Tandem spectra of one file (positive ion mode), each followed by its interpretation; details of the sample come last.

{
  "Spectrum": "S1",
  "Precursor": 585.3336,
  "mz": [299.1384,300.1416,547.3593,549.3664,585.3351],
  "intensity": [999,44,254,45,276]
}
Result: No annotation. Retention time: 14.6 min.

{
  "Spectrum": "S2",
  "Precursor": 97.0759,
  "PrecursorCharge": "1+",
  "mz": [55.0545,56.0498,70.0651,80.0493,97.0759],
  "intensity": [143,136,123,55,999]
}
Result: Ion formula C5H9N2+; adduct and structure open. (p = 1.00). Retention time: 14.6 min.
Peak assignments: 55.0545: C4H7+ loss of CH2N2 | 56.0498: C3H6N+ loss of C2H3N | 70.0651: C4H8N+ loss of HCN | 80.0493: C5H6N+ loss of NH3 | 97.0759: C5H9N2+ (precursor)

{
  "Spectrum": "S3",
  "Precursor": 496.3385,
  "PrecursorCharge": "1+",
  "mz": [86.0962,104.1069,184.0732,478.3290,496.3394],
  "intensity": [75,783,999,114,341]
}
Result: Level 3: LPC 16:0 | C24H50NO7P | [M+H]+. Retention time: 14.6 min.
Peak assignments: 86.0962: C5H12N+ | 104.1069: C5H14NO+ | 184.0732: C5H15NO4P+ | 478.3290: C24H49NO6P+ loss of H2O | 496.3394: C24H51NO7P+ (precursor)

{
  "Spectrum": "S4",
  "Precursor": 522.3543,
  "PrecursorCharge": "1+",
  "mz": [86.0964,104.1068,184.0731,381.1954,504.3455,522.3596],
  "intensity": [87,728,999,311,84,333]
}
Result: LPC 18:1, C26H52NO7P, [M+H]+; lysophosphatidylcholine by its class-specific fragments. Retention time: 14.6 min.
Peak assignments: 86.0964: C5H12N+ | 104.1068: C5H14NO+ | 184.0731: C5H15NO4P+ | 504.3455: C26H51NO6P+ loss of H2O | 522.3596: C26H53NO7P+ (precursor)

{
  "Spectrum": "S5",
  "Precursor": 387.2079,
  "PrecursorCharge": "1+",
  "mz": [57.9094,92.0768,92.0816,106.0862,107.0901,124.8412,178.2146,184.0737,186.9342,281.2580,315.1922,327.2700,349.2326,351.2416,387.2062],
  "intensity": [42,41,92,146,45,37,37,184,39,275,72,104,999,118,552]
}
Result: Unknown. Retention time: 14.6 min.

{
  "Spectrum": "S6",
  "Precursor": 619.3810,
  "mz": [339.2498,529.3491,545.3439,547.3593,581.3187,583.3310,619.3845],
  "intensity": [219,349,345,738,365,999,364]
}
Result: No confident match or formula. Retention time: 14.6 min.

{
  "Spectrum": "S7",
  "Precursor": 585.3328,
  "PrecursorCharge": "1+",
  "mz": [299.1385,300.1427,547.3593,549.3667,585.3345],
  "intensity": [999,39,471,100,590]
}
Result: No confident match or formula. Retention time: 14.7 min.

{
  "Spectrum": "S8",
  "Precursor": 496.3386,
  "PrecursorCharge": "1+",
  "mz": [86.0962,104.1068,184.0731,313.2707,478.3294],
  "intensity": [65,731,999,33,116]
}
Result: Level 3: LPC 16:0 | C24H50NO7P | [M+H]+. The spectrum gives chain length, not branching or attachment site. Retention time: 14.7 min.
Peak assignments: 86.0962: C5H12N+ | 104.1068: C5H14NO+ | 184.0731: C5H15NO4P+ | 478.3294: C24H49NO6P+ loss of H2O

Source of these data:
Species: Homo sapiens
Preparation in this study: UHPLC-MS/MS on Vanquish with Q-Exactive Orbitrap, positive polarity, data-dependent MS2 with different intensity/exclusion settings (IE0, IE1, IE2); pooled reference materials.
This injection: material: vaginal fluid; method: LC-MS/MS positive, data-dependent MS2 setting IE2
Project: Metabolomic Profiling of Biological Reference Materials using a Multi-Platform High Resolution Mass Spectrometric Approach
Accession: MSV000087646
